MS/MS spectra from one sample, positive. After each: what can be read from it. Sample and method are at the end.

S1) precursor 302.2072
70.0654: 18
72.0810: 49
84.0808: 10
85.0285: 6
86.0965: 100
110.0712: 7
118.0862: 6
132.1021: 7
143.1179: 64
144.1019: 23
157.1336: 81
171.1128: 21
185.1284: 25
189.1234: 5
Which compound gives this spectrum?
C14H28N3O4+; most likely C14H27N3O4 as [M+H]+. No structure assigned. It comes off at 2.0 min.
Fragment ions: 189.1234 = C8H17N2O3+; 185.1284 = C9H17N2O2+; 171.1128 = C8H15N2O2+; 157.1336 = C8H17N2O+; 144.1019 = C7H14NO2+; 143.1179 = C7H15N2O+; 132.1021 = C6H14NO2+; 118.0862 = C5H12NO2+; 110.0712 = C5H8N3+; 86.0965 = C5H12N+; 85.0285 = C4H5O2+; 84.0808 = C5H10N+; 72.0810 = C4H10N+; 70.0654 = C4H8N+

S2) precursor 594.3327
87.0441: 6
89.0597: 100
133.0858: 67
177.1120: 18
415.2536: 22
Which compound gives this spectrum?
C24H52NO15+; most likely C24H48O15 as [M+NH4]+. No structure assigned. Class: Organooxygen compounds. It comes off at 2.5 min.
Fragment ions: 415.2536 = C18H39O10+; 177.1120 = C8H17O4+; 89.0597 = C4H9O2+; 87.0441 = C4H7O2+
Candidates for C24H48O15 [M+NH4]+, with the chance of each: OCCOCCOCCOCCOCCOCCOCCOCCOCCOC1OC(CO)C(O)C(O)C1O (in silico) (0.21); not listed (0.79)

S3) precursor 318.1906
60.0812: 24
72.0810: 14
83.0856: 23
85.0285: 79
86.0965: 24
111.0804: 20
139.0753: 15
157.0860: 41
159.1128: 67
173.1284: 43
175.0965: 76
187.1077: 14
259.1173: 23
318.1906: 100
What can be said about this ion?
acylcarnitine; CAR 8:1;O2; C15H27NO6; [M+H]+. The places of the oxygens and of any double bond are not determined. It comes off at 2.1 min.
Fragment ions: 318.1906 = C15H28NO6+ (precursor); 259.1173 = C12H19O6+ (loss of C3H9N); 175.0965 = C8H15O4+; 157.0860 = C8H13O3+; 139.0753 = C8H11O2+; 111.0804 = C7H11O+; 86.0965 = C5H12N+; 85.0285 = C4H5O2+; 83.0856 = C6H11+; 72.0810 = C4H10N+; 60.0812 = C3H10N+

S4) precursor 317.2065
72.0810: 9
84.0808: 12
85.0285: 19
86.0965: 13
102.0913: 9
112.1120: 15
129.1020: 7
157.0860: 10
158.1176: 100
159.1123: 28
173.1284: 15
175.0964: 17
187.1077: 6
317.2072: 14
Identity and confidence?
C15H29N2O5+; most likely C15H28N2O5 as [M+H]+. No structure assigned. Class: Carboxylic acids and derivatives. It comes off at 2.2 min.
Fragment ions: 317.2072 = C15H29N2O5+ (precursor); 187.1077 = C8H15N2O3+; 175.0964 = C8H15O4+; 173.1284 = C8H17N2O2+; 159.1123 = C7H15N2O2+; 158.1176 = C8H16NO2+; 157.0860 = C8H13O3+; 129.1020 = C6H13N2O+; 112.1120 = C7H14N+; 102.0913 = C5H12NO+; 86.0965 = C5H12N+; 85.0285 = C4H5O2+; 84.0808 = C5H10N+; 72.0810 = C4H10N+

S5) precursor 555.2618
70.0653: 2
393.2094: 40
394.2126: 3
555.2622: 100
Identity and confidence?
C22H44NaO14+; most likely C22H44O14 as [M+Na]+. No structure assigned. This ion alone may not settle the call. It comes off at 2.3 min.
Fragment ions: 555.2622 = C22H44NaO14+ (precursor); 393.2094 = C16H34NaO9+

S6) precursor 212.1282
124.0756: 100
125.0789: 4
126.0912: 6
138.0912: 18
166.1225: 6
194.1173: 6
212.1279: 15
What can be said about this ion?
Composition C11H18NO3+; not identified further. It comes off at 2.5 min.
Fragment ions: 212.1279 = C11H18NO3+ (precursor); 194.1173 = C11H16NO2+ (loss of H2O); 166.1225 = C10H16NO+ (loss of CH2O2); 138.0912 = C8H12NO+ (loss of C3H6O2); 126.0912 = C7H12NO+ (loss of C4H6O2); 124.0756 = C7H10NO+ (loss of C4H8O2)

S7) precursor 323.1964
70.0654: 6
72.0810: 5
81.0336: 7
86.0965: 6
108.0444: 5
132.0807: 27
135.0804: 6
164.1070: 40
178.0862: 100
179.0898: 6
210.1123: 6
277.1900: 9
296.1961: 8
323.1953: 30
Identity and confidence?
Composition C17H27N2O4+; not identified further. It comes off at 1.9 min.
Fragment ions: 323.1953 = C17H27N2O4+ (precursor); 277.1900 = C16H25N2O2+ (loss of CH2O2); 210.1123 = C11H16NO3+; 178.0862 = C10H12NO2+; 164.1070 = C10H14NO+; 135.0804 = C9H11O+; 132.0807 = C9H10N+; 108.0444 = C6H6NO+; 86.0965 = C5H12N+; 81.0336 = C5H5O+; 72.0810 = C4H10N+; 70.0654 = C4H8N+

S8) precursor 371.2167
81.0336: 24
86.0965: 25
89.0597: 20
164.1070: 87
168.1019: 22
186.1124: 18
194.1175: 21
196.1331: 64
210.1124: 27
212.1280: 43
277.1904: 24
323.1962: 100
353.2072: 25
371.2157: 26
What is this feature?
Best ion formula, uncertain: C18H31N2O6+. It comes off at 1.9 min.
Fragment ions: 371.2157 = C18H31N2O6+ (precursor); 353.2072 = C18H29N2O5+ (loss of H2O); 323.1962 = C17H27N2O4+ (loss of CH4O2); 277.1904 = C16H25N2O2+ (loss of C2H6O4); 212.1280 = C11H18NO3+; 210.1124 = C11H16NO3+; 196.1331 = C11H18NO2+; 194.1175 = C11H16NO2+; 186.1124 = C9H16NO3+; 168.1019 = C9H14NO2+; 164.1070 = C10H14NO+; 89.0597 = C4H9O2+; 86.0965 = C5H12N+; 81.0336 = C5H5O+

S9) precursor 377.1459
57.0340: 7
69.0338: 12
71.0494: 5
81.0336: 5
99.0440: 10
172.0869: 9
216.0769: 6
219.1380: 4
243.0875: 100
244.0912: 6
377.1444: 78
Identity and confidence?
Putatively Riboflavin (C17H20N4O6, [M+H]+): Cc1cc2nc3c(O)nc(=O)nc-3n(CC(O)C(O)C(O)CO)c2cc1C. Belongs to Organoheterocyclic compounds > Pteridines and derivatives. It comes off at 2.5 min.
Fragment ions: 377.1444 = C17H21N4O6+ (precursor); 216.0769 = C11H10N3O2+; 172.0869 = C10H10N3+; 99.0440 = C5H7O2+; 81.0336 = C5H5O+; 71.0494 = C4H7O+; 69.0338 = C4H5O+; 57.0340 = C3H5O+

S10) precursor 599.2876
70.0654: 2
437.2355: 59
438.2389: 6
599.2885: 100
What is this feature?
C24H48NaO15+; most likely C24H48O15 as [M+Na]+. No structure assigned. Class: Organooxygen compounds. This ion alone may not settle the call. It comes off at 2.5 min.
Fragment ions: 599.2885 = C24H48NaO15+ (precursor); 437.2355 = C18H38NaO10+

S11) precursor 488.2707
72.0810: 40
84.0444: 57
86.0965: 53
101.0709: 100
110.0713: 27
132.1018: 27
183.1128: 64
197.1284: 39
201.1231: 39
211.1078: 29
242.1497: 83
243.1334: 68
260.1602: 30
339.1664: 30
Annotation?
C21H38N5O8+; most likely C21H37N5O8 as [M+H]+. No structure assigned. It comes off at 2.5 min.
Fragment ions: 339.1664 = C15H23N4O5+; 260.1602 = C11H22N3O4+; 243.1334 = C11H19N2O4+; 242.1497 = C11H20N3O3+; 211.1078 = C10H15N2O3+; 201.1231 = C9H17N2O3+; 197.1284 = C10H17N2O2+; 183.1128 = C9H15N2O2+; 132.1018 = C6H14NO2+; 110.0713 = C5H8N3+; 101.0709 = C4H9N2O+; 86.0965 = C5H12N+; 84.0444 = C4H6NO+; 72.0810 = C4H10N+

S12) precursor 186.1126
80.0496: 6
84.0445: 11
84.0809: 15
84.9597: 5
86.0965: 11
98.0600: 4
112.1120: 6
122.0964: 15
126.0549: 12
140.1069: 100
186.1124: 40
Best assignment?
Composition C9H16NO3+; not identified further. It comes off at 2.5 min.
Fragment ions: 186.1124 = C9H16NO3+ (precursor); 140.1069 = C8H14NO+ (loss of CH2O2); 126.0549 = C6H8NO2+ (loss of C3H8O); 122.0964 = C8H12N+ (loss of CH2O2 + H2O); 112.1120 = C7H14N+ (loss of C2H2O3); 98.0600 = C5H8NO+ (loss of C4H8O2); 86.0965 = C5H12N+; 84.0809 = C5H10N+; 84.0445 = C4H6NO+; 80.0496 = C5H6N+

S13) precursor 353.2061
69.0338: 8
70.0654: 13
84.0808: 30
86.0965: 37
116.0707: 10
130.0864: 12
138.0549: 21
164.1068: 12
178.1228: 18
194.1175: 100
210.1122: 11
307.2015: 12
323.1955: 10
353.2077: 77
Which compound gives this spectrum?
Best ion formula, uncertain: C18H29N2O5+. It comes off at 2.0 min.
Fragment ions: 353.2077 = C18H29N2O5+ (precursor); 323.1955 = C17H27N2O4+ (loss of CH2O); 307.2015 = C17H27N2O3+ (loss of CH2O2); 210.1122 = C11H16NO3+; 194.1175 = C11H16NO2+; 178.1228 = C11H16NO+; 164.1068 = C10H14NO+; 138.0549 = C7H8NO2+; 130.0864 = C6H12NO2+; 116.0707 = C5H10NO2+; 86.0965 = C5H12N+; 84.0808 = C5H10N+; 70.0654 = C4H8N+; 69.0338 = C4H5O+

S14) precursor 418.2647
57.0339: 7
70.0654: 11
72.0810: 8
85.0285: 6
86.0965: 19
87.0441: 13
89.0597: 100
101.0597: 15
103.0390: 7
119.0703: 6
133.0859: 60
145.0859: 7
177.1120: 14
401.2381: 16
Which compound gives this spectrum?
C17H40NO10+; most likely C17H36O10 as [M+NH4]+. No structure assigned. It comes off at 2.3 min.
Fragment ions: 401.2381 = C17H37O10+ (loss of NH3); 177.1120 = C8H17O4+; 145.0859 = C7H13O3+; 119.0703 = C5H11O3+; 103.0390 = C4H7O3+; 101.0597 = C5H9O2+; 89.0597 = C4H9O2+; 87.0441 = C4H7O2+; 85.0285 = C4H5O2+; 57.0339 = C3H5O+

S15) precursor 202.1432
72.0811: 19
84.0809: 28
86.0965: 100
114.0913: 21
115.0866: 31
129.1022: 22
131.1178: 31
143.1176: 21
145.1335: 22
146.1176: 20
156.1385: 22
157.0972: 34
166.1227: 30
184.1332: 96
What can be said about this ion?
Composition C10H20NO3+; not identified further. It comes off at 2.0 min.
Fragment ions: 184.1332 = C10H18NO2+ (loss of H2O); 166.1227 = C10H16NO+ (loss of 2 H2O); 156.1385 = C9H18NO+ (loss of CH2O2); 146.1176 = C7H16NO2+ (loss of C3H4O); 114.0913 = C6H12NO+ (loss of C4H8O2); 86.0965 = C5H12N+; 84.0809 = C5H10N+; 72.0811 = C4H10N+

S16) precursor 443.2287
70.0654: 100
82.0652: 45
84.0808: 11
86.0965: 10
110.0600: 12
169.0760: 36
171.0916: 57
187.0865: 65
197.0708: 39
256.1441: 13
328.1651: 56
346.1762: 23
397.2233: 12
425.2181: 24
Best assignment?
C23H31N4O5+; most likely C23H30N4O5 as [M+H]+. No structure assigned. Class: Carboxylic acids and derivatives. It comes off at 2.2 min.
Fragment ions: 425.2181 = C23H29N4O4+ (loss of H2O); 397.2233 = C22H29N4O3+ (loss of CH2O2); 346.1762 = C18H24N3O4+ (loss of C5H7NO); 328.1651 = C18H22N3O3+; 256.1441 = C15H18N3O+; 197.0708 = C12H9N2O+; 187.0865 = C11H11N2O+; 171.0916 = C11H11N2+; 169.0760 = C11H9N2+; 110.0600 = C6H8NO+; 86.0965 = C5H12N+; 84.0808 = C5H10N+; 82.0652 = C5H8N+; 70.0654 = C4H8N+

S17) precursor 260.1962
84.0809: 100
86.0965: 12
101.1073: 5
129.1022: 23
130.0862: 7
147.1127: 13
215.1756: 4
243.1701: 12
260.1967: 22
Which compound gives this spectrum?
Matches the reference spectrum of H-Lys-Leu-OH. Formula C12H25N3O3, ion [M+H]+, structure CC(C)CC(NC(=O)C(N)CCCCN)C(=O)O. Alternative with the same formula: Lysyl-Isoleucine (CCC(C)C(NC(=O)C(N)CCCCN)C(=O)O). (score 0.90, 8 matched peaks). It comes off at 2.2 min.
Fragment ions: 260.1967 = C12H26N3O3+ (precursor); 243.1701 = C12H23N2O3+ (loss of NH3); 147.1127 = C6H15N2O2+; 130.0862 = C6H12NO2+; 129.1022 = C6H13N2O+; 101.1073 = C5H13N2+; 86.0965 = C5H12N+; 84.0809 = C5H10N+

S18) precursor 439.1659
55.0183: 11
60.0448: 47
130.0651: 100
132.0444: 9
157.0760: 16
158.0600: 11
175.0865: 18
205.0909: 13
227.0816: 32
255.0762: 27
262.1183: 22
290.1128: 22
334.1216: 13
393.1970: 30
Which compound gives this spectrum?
C19H27N4O6S+; most likely C19H26N4O6S as [M+H]+. No structure assigned. Class: Carboxylic acids and derivatives. It comes off at 2.5 min.
Fragment ions: 334.1216 = C16H20N3O3S+; 290.1128 = C14H16N3O4+; 262.1183 = C13H16N3O3+; 205.0909 = C12H15NS+•; 175.0865 = C10H11N2O+; 158.0600 = C10H8NO+; 157.0760 = C10H9N2+; 132.0444 = C8H6NO+; 130.0651 = C9H8N+; 60.0448 = C2H6NO+; 55.0183 = C3H3O+
Candidates for C19H26N4O6S [M+H]+, with the chance of each: CSCCC(NC(=O)C(CC1(O)C=Nc2ccccc21)NC(=O)C(N)CO)C(=O)O (in silico) (0.12); not listed (0.88)

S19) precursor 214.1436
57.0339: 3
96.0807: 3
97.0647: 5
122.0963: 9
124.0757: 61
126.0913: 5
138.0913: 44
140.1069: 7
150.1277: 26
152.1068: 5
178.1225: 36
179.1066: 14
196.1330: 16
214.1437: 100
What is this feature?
Composition C11H20NO3+; not identified further. It comes off at 2.4 min.
Fragment ions: 214.1437 = C11H20NO3+ (precursor); 196.1330 = C11H18NO2+ (loss of H2O); 179.1066 = C11H15O2+ (loss of H2O + NH3); 178.1225 = C11H16NO+ (loss of 2 H2O); 152.1068 = C9H14NO+ (loss of C2H6O2); 150.1277 = C10H16N+ (loss of CH2O2 + H2O); 140.1069 = C8H14NO+ (loss of C3H6O2); 138.0913 = C8H12NO+ (loss of C3H8O2); 126.0913 = C7H12NO+ (loss of C4H8O2); 124.0757 = C7H10NO+ (loss of C4H10O2); 122.0963 = C8H12N+ (loss of C3H8O3); 97.0647 = C6H9O+; 96.0807 = C6H10N+; 57.0339 = C3H5O+

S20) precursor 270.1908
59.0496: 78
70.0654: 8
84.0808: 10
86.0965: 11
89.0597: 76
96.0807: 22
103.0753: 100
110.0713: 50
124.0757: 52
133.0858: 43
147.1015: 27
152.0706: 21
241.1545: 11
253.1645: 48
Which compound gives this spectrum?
Composition C11H28NO6+; not identified further. Class: Organooxygen compounds. It comes off at 2.0 min.
Fragment ions: 253.1645 = C11H25O6+ (loss of NH3); 147.1015 = C7H15O3+; 103.0753 = C5H11O2+; 89.0597 = C4H9O2+; 59.0496 = C3H7O+

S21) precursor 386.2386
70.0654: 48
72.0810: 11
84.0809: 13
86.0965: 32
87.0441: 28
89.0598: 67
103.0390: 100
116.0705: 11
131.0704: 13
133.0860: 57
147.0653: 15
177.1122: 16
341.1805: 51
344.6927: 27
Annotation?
Composition C16H36NO9+; not identified further. It comes off at 2.1 min.
Fragment ions: 341.1805 = C14H29O9+ (loss of C2H7N); 177.1122 = C8H17O4+; 147.0653 = C6H11O4+; 131.0704 = C6H11O3+; 103.0390 = C4H7O3+; 89.0598 = C4H9O2+; 87.0441 = C4H7O2+

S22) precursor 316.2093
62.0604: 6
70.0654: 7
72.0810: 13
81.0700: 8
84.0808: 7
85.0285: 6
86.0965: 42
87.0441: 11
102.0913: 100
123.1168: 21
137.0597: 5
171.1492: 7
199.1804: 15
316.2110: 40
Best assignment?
C16H30NO5+; most likely C16H29NO5 as [M+H]+. No structure assigned. Class: Fatty Acyls. It comes off at 1.9 min.
Fragment ions: 316.2110 = C16H30NO5+ (precursor); 137.0597 = C8H9O2+; 123.1168 = C9H15+; 102.0913 = C5H12NO+; 87.0441 = C4H7O2+; 86.0965 = C5H12N+; 85.0285 = C4H5O2+; 84.0808 = C5H10N+; 81.0700 = C6H9+; 72.0810 = C4H10N+; 70.0654 = C4H8N+; 62.0604 = C2H8NO+
Candidates for C16H29NO5 [M+H]+, with the chance of each: COC(=O)CCC(=O)OCCN1C(C)(C)CC(O)CC1(C)C (0.10); CC1(C)CC(OC(=O)CCCC(=O)O)CC(C)(C)N1CCO (in silico) (0.04); COC(=O)CCC(=O)OC1CC(C)(C)N(CCO)C(C)(C)C1 (in silico) (0.04); not listed (0.82)

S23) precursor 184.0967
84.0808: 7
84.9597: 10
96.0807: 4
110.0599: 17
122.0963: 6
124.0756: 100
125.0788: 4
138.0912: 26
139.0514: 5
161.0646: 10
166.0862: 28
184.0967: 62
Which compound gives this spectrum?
C9H14NO3+; most likely C9H13NO3 as [M+H]+. No structure assigned. It comes off at 2.3 min.
Fragment ions: 184.0967 = C9H14NO3+ (precursor); 166.0862 = C9H12NO2+ (loss of H2O); 138.0912 = C8H12NO+ (loss of CH2O2); 124.0756 = C7H10NO+ (loss of C2H4O2); 122.0963 = C8H12N+ (loss of CH2O3); 110.0599 = C6H8NO+ (loss of C3H6O2); 96.0807 = C6H10N+ (loss of C3H4O3); 84.0808 = C5H10N+
Candidates for C9H13NO3 [M+H]+, with the chance of each: CC1(C)OC(=O)C2C(=O)NCCC21 (0.07); O=C(O)CC12CCCN1C(=O)CC2 (in silico) (0.04); not listed (0.89)

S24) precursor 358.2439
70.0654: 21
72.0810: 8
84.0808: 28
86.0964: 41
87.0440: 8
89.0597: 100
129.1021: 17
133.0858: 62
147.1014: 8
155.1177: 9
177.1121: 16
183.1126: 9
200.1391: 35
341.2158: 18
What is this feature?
Composition C15H36NO8+; not identified further. Class: Organooxygen compounds. It comes off at 2.5 min.
Fragment ions: 341.2158 = C15H33O8+ (loss of NH3); 177.1121 = C8H17O4+; 147.1014 = C7H15O3+; 89.0597 = C4H9O2+; 87.0440 = C4H7O2+

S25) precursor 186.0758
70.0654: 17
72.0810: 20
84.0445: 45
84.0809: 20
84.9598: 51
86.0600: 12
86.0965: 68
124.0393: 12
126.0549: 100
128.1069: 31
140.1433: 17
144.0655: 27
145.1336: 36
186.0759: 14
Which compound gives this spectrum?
Composition C8H12NO4+; not identified further. It comes off at 2.0 min.
Fragment ions: 186.0759 = C8H12NO4+ (precursor); 144.0655 = C6H10NO3+ (loss of C2H2O); 126.0549 = C6H8NO2+ (loss of C2H4O2); 124.0393 = C6H6NO2+ (loss of C2H6O2); 86.0965 = C5H12N+ (loss of C3O4); 86.0600 = C4H8NO+; 84.0809 = C5H10N+; 84.0445 = C4H6NO+; 72.0810 = C4H10N+; 70.0654 = C4H8N+
Candidates for C8H13NO5 [M+H-H2O]+, with the chance of each: CC(=O)NC1C2OCC(O2)C(O)C1O (0.16); not listed (0.84)

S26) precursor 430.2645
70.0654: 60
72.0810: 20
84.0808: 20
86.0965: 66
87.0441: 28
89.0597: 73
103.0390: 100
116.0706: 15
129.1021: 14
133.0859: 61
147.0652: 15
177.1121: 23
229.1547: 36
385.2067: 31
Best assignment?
Composition C18H40NO10+; not identified further. It comes off at 2.4 min.
Fragment ions: 385.2067 = C16H33O10+ (loss of C2H7N); 177.1121 = C8H17O4+; 147.0652 = C6H11O4+; 103.0390 = C4H7O3+; 89.0597 = C4H9O2+; 87.0441 = C4H7O2+

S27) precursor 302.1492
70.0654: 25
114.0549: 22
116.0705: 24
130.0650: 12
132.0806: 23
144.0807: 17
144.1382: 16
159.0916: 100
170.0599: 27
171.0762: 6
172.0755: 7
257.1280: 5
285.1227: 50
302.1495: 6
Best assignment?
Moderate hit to trp-pro, NC(Cc1c[nH]c2ccccc12)C(=O)N1CCCC1C(=O)O; C16H19N3O3 as [M+H]+. The formula is firmer than the structure. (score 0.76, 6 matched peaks). It comes off at 2.5 min.
Fragment ions: 302.1495 = C16H20N3O3+ (precursor); 285.1227 = C16H17N2O3+ (loss of NH3); 257.1280 = C15H17N2O2+ (loss of CH3NO); 170.0599 = C11H8NO+; 159.0916 = C10H11N2+; 144.0807 = C10H10N+; 132.0806 = C9H10N+

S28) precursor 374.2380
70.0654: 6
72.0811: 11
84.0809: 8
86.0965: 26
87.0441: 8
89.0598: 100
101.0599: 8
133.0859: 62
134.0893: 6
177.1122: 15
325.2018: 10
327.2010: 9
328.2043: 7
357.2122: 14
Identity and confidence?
Composition C15H36NO9+; not identified further. It comes off at 2.0 min.
Fragment ions: 357.2122 = C15H33O9+ (loss of NH3); 327.2010 = C14H31O8+ (loss of CH5NO); 177.1122 = C8H17O4+; 101.0599 = C5H9O2+; 89.0598 = C4H9O2+; 87.0441 = C4H7O2+

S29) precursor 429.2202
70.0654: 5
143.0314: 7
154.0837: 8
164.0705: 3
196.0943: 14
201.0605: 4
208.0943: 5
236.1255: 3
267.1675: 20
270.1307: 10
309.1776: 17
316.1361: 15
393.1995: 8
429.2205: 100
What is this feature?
C18H34N2NaO8+; most likely C18H34N2O8 as [M+Na]+. No structure assigned. Class: Carboxylic acids and derivatives. It comes off at 1.9 min.
Fragment ions: 429.2205 = C18H34N2NaO8+ (precursor); 316.1361 = C12H23NNaO7+; 309.1776 = C14H26N2NaO4+; 270.1307 = C11H21NNaO5+; 267.1675 = C12H24N2NaO3+; 236.1255 = C11H19NNaO3+; 208.0943 = C9H15NNaO3+; 201.0605 = C5H13O8+; 196.0943 = C8H15NNaO3+; 164.0705 = C9H10NO2+; 154.0837 = C6H13NNaO2+; 143.0314 = C4H8NaO4+; 70.0654 = C4H8N+

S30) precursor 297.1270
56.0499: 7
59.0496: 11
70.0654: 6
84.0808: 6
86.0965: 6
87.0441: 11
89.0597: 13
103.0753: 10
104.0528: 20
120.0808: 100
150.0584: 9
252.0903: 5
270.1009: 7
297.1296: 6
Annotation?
Level 3: C14H20N2O3S | [M+H]+ | H-Phe-Met-OH or isomer | C(N)(Cc1ccccc1)C(=O)NC(CCSC)C(=O)O. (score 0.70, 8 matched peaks). It comes off at 2.4 min.
Fragment ions: 297.1296 = C14H21N2O3S+ (precursor); 150.0584 = C5H12NO2S+; 120.0808 = C8H10N+; 104.0528 = C4H10NS+; 86.0965 = C5H12N+; 84.0808 = C5H10N+; 70.0654 = C4H8N+; 56.0499 = C3H6N+

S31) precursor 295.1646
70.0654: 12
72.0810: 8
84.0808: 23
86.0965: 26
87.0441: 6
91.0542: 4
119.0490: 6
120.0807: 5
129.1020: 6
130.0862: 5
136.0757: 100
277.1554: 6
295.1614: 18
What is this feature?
[M+H]+ of C15H22N2O4: H-Tyr-Ile-OH, CCC(C)C(NC(=O)C(N)Cc1ccc(O)cc1)C(=O)O, or an isomer much like it. It comes off at 2.3 min.
Fragment ions: 277.1554 = C15H21N2O3+ (loss of H2O); 136.0757 = C8H10NO+; 130.0862 = C6H12NO2+; 129.1020 = C6H13N2O+; 120.0807 = C8H10N+; 119.0490 = C8H7O+; 91.0542 = C7H7+; 87.0441 = C4H7O2+; 86.0965 = C5H12N+; 84.0808 = C5H10N+; 72.0810 = C4H10N+; 70.0654 = C4H8N+
Candidates for C15H22N2O4 [M+H]+, with the chance of each: H-Tyr-Ile-OH, CCC(C)C(NC(=O)C(N)Cc1ccc(O)cc1)C(=O)O (0.16); H-Tyr-Leu-OH, CC(C)CC(NC(=O)C(N)Cc1ccc(O)cc1)C(=O)O (0.09); not listed (0.75)

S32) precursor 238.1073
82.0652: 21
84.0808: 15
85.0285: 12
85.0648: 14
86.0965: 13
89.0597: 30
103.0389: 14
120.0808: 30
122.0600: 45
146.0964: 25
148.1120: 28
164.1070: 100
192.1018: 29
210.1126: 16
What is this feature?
C12H16NO4+; most likely C12H15NO4 as [M+H]+. No structure assigned. It comes off at 2.3 min.
Fragment ions: 210.1126 = C11H16NO3+ (loss of CO); 192.1018 = C11H14NO2+ (loss of CH2O2); 164.1070 = C10H14NO+ (loss of C2H2O3); 148.1120 = C10H14N+ (loss of C2H2O4); 146.0964 = C10H12N+ (loss of C2H4O4); 122.0600 = C7H8NO+; 120.0808 = C8H10N+; 103.0389 = C4H7O3+; 89.0597 = C4H9O2+; 86.0965 = C5H12N+; 85.0648 = C5H9O+; 85.0285 = C4H5O2+; 84.0808 = C5H10N+; 82.0652 = C5H8N+

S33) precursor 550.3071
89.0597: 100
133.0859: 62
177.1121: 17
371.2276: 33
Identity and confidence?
C22H48NO14+; most likely C22H44O14 as [M+NH4]+. No structure assigned. Class: Organooxygen compounds. It comes off at 2.3 min.
Fragment ions: 371.2276 = C16H35O9+; 177.1121 = C8H17O4+; 89.0597 = C4H9O2+
Candidates for C22H44O14 [M+NH4]+, with the chance of each: OCCOCCOCCOCCOCCOCCOCCOCCOC1OC(CO)C(O)C(O)C1O (in silico) (0.20); not listed (0.80)

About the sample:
Sample origin: Homo sapiens
Instrument: Q Exactive
Study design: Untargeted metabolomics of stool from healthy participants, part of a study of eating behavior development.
Extract: ethanol-water (9:1)
Material: stool
Method: C18 RP-UHPLC, Q Exactive, positive mode
Clinical group: healthy
Project: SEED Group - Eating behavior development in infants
